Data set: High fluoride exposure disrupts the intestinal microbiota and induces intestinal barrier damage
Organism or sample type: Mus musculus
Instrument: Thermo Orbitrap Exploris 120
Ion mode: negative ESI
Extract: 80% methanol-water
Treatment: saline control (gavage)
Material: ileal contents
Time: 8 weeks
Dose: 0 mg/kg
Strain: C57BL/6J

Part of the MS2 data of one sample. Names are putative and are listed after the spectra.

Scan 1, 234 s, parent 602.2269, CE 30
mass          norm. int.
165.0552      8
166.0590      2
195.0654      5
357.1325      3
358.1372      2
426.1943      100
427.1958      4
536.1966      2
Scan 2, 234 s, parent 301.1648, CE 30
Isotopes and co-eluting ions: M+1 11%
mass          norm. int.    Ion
59.0137       13            C2H3O2-
73.0294       30            C3H5O2-
79.9573       2
80.9651       3
227.1284      39            C12H19O4- (C3H6O2 lost)
239.1647      16            C14H23O3- (CH2O3 lost)
241.1440      88            C13H21O4- (C2H4O2 lost)
283.1546      5             C15H23O5- (H2O lost)
301.1649      100           C15H25O6- precursor
Scan 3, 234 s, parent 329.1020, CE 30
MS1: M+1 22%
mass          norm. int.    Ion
59.0137       5             C2H3O2-
107.0502      4
119.0504      2
225.0910      9             C15H13O2-
239.1076      11            C16H15O2- (C2H2O4 lost)
241.1228      100           C16H17O2- (C2O4 lost)
242.1258      2
267.1018      24            C17H15O3- (CH2O3 lost)
285.1126      71            C17H17O4- (CO2 lost)
286.1158      2
311.0918      78            C18H15O5- (H2O lost)
312.0920      2
329.1022      83            C18H17O6- precursor
Scan 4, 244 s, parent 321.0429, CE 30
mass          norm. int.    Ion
79.9573       4
80.9650       1
121.0294      3             C7H5O2-
241.0865      53            C15H13O3- (SO3 lost)
242.0905      1
321.0429      100           C15H13O6S- precursor
Scan 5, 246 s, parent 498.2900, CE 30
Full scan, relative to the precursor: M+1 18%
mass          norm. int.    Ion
64.9701       1             HO2S-
370.2734      1             C24H36NO2-
406.2947      4             C24H40NO4- (C2H4O2S lost)
498.2868      100           C26H44NO6S- precursor
Scan 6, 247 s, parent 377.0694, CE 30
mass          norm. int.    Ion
297.1125      81            C18H17O4- (SO3 lost)
298.1161      2
377.0688      100           C18H17O7S- precursor
Scan 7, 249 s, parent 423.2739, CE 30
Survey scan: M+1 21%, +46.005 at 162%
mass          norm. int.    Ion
59.0137       37            C2H3O2-
327.2323      3             C22H31O2- (C2H8O4 lost)
345.2415      1
361.2298      1
363.2530      25            C22H35O4- (C2H4O2 lost)
423.2737      100           C24H39O6- precursor
Scan 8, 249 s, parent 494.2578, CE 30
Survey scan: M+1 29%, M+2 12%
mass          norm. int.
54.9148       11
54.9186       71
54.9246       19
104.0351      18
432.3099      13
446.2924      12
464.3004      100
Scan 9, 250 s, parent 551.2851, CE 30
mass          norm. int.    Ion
59.0136       2
73.0294       9             C3H5O2-
85.0292       8             C4H5O2-
87.0086       68            C3H3O3-
95.0134       2
103.0397      17            C4H7O3-
113.0242      8             C5H5O3-
115.0034      9             C4H3O4-
157.0137      15            C6H5O5-
175.0244      100           C6H7O6-
297.1177      14            C11H21O9-
514.2800      5
551.2861      24            C29H43O10- precursor
Scan 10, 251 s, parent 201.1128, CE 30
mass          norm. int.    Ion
79.9574       3
121.0295      1
139.1126      70            C9H15O- (CH2O3 lost)
157.1226      3             C9H17O2- (CO2 lost)
183.1024      4             C10H15O3- (H2O lost)
201.1128      100           C10H17O4- precursor
Scan 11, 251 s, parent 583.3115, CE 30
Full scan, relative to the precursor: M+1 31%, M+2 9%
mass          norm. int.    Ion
71.0136       4             C3H3O2-
85.0294       15            C4H5O2-
95.0137       5             C5H3O2-
99.0086       4             C4H3O3-
103.0036      7             C3H3O4-
113.0242      100           C5H5O3-
117.0192      2
129.0189      2
131.0349      2
133.0140      4
157.0140      3
175.0245      44            C6H7O6-
193.0350      17            C6H9O7-
407.2791      75            C24H39O5-
408.2802      2
515.2856      6             C26H43O10- (C4H4O lost)
583.3090      42            C30H47O11- precursor
Scan 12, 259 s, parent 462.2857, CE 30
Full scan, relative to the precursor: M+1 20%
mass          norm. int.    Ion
74.0246       4             C2H4NO2-
418.2976      1
462.2843      100           C26H40NO6- precursor
Scan 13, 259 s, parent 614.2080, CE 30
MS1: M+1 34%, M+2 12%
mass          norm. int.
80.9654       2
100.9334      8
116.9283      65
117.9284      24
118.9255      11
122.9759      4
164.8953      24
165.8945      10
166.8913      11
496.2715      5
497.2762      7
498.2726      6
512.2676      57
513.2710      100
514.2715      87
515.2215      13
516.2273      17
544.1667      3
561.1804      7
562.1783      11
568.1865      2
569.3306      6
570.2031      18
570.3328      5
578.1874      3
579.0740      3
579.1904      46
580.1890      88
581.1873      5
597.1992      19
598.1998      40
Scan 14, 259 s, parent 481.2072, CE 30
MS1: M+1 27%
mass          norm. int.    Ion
59.0137       15            C2H3O2-
71.0137       6             C3H3O2-
75.0086       14            C2H3O3-
85.0293       20            C4H5O2-
87.0087       5             C3H3O3-
89.0243       3             C3H5O3-
95.0136       8             C5H3O2-
99.0085       12            C4H3O3-
103.0034      9             C3H3O4-
113.0241      100           C5H5O3-
115.0034      4             C4H3O4-
117.0191      9             C4H5O4-
129.0191      7             C5H5O4-
136.0528      2
157.0138      5             C6H5O5-
175.0244      34            C6H7O6-
261.1847      2
304.1675      10
305.1750      97            C18H25O4-
306.1783      4
419.2061      17
463.1964      7             C24H31O9- (H2O lost)
481.2051      65            C24H33O10- precursor
Scan 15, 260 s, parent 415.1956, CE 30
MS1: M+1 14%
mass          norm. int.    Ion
57.0345       2
59.0137       6             C2H3O2-
71.0137       7             C3H3O2-
73.0294       1
75.0086       25            C2H3O3-
80.9651       4
85.0294       22            C4H5O2-
87.0086       3             C3H3O3-
89.0243       1
95.0137       4             C5H3O2-
99.0084       5             C4H3O3-
101.0245      1
103.0034      3             C3H3O4-
111.0089      2             C5H3O3-
113.0242      36            C5H5O3-
115.0034      3             C4H3O4-
117.0191      3             C4H5O4-
129.0190      4             C5H5O4-
139.0037      1
157.0138      8             C6H5O5-
165.1642      1
175.0245      11            C6H7O6-
235.1701      1
239.1647      49            C14H23O3-
281.1751      3             C16H25O4-
333.2065      12
353.1959      13            C19H29O6- (CH2O3 lost)
355.1746      3             C18H27O7- (C2H4O2 lost)
371.2067      3             C19H31O7- (CO2 lost)
397.1853      4             C20H29O8- (H2O lost)
415.1954      100           C20H31O9- precursor
Scan 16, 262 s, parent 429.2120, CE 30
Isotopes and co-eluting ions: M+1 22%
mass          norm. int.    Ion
59.0138       4             C2H3O2-
71.0137       7             C3H3O2-
72.9929       1
73.0292       1
75.0087       16            C2H3O3-
85.0294       13            C4H5O2-
87.0087       5             C3H3O3-
89.0243       1
95.0137       2             C5H3O2-
99.0086       3             C4H3O3-
103.0035      2             C3H3O4-
111.0085      2             C5H3O3-
112.0163      1
113.0242      31            C5H5O3-
115.0030      2             C4H3O4-
116.0114      1
117.0193      2             C4H5O4-
129.0190      3             C5H5O4-
139.0030      1
157.0139      8             C6H5O5-
175.0246      8             C6H7O6-
193.0354      1
235.1696      2             C15H23O2-
253.1543      1
253.1804      40            C15H25O3-
254.1837      1
295.1910      2             C17H27O4-
311.1859      2             C17H27O5-
367.2116      13            C20H31O6- (CH2O3 lost)
385.2213      3             C20H33O7- (CO2 lost)
411.2013      6             C21H31O8- (H2O lost)
429.2117      100           C21H33O9- precursor
Scan 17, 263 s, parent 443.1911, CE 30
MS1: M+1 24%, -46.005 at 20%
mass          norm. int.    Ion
59.0138       15            C2H3O2-
71.0138       7             C3H3O2-
72.9930       3
75.0087       6             C2H3O3-
85.0293       27            C4H5O2-
87.0084       3
89.0244       4
95.0138       9             C5H3O2-
99.0086       9             C4H3O3-
103.0035      8             C3H3O4-
113.0242      100           C5H5O3-
115.0034      3
117.0191      6             C4H5O4-
129.0193      5             C5H5O4-
131.0348      2
133.0141      3
157.0137      3
175.0244      21            C6H7O6-
193.0350      11            C6H9O7-
205.1585      2
223.1699      50            C14H23O2-
249.1490      5             C15H21O3-
267.1597      71            C15H23O4-
363.2200      8
Scan 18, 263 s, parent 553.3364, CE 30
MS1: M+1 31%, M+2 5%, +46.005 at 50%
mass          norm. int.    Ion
71.0138       1             C3H3O2-
85.0296       1
101.0242      1             C4H5O3-
113.0243      2             C5H5O3-
137.0240      1
297.1177      1             C11H21O9-
391.2843      16            C24H39O4-
553.3369      100           C30H49O9- precursor

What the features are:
1 (602.2269): Not annotated.
2 (301.1648): Ion formula C15H25O6-; adduct and structure open.
3 (329.1020): Likely formula C18H18O6 ([M-H]-, ion C18H17O6-).
Structure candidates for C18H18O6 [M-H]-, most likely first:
  O=C(O)CCc1ccc(O)c(-c2cc(CCC(=O)O)ccc2O)c1 45%
  CCc1cc(Cc2cc(C)c(O)c(C(=O)O)c2)cc(C(=O)O)c1O 6%
  O=C(O)CCc1ccc(O)c(-c2ccc(O)c(CCC(=O)O)c2)c1 (in silico) 3%
  something else 46%
4 (321.0429): Ion formula C15H13O6S-; adduct and structure open.
5 (498.2900): Likely formula C26H45NO6S ([M-H]-, ion C26H44NO6S-).
Structure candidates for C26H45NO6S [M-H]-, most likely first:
  CC(CCC(=O)NCCS(=O)O)C1CCC2C3C(O)CC4CC(O)CCC4(C)C3CC(O)C12C 18%
  something else 82%
6 (377.0694): Likely formula C18H18O7S ([M-H]-, ion C18H17O7S-).
7 (423.2739): Ion formula C24H39O6-; adduct and structure open.
8 (494.2578): No confident match or formula.
9 (551.2851): Best ion formula, uncertain: C29H43O10-.
10 (201.1128): Likely formula C10H18O4 ([M-H]-, ion C10H17O4-). Class: Fatty Acyls.
11 (583.3115): Ion formula C30H47O11-; adduct and structure open. Class: Steroids and steroid derivatives.
12 (462.2857): Likely formula C26H41NO6 ([M-H]-, ion C26H40NO6-).
13 (614.2080): No confident match or formula.
14 (481.2072): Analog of estriol 3-glucuronide (CC12CCC3c4ccc(OC5OC(C(=O)O)C(O)C(O)C5O)cc4CCC3C1CC(O)C2O); mass difference +18.0106, +H2O. Ion formula C24H33O10-. Probably water added: a hydrated form, or a less dehydrated ion of the same compound; the site is not known.
15 (415.1956): Ion formula C20H31O9-; adduct and structure open.
16 (429.2120): Ion formula C21H33O9-; adduct and structure open.
17 (443.1911): Ion formula C21H31O10-; adduct and structure open.
18 (553.3364): Ion formula C30H49O9-; adduct and structure open.
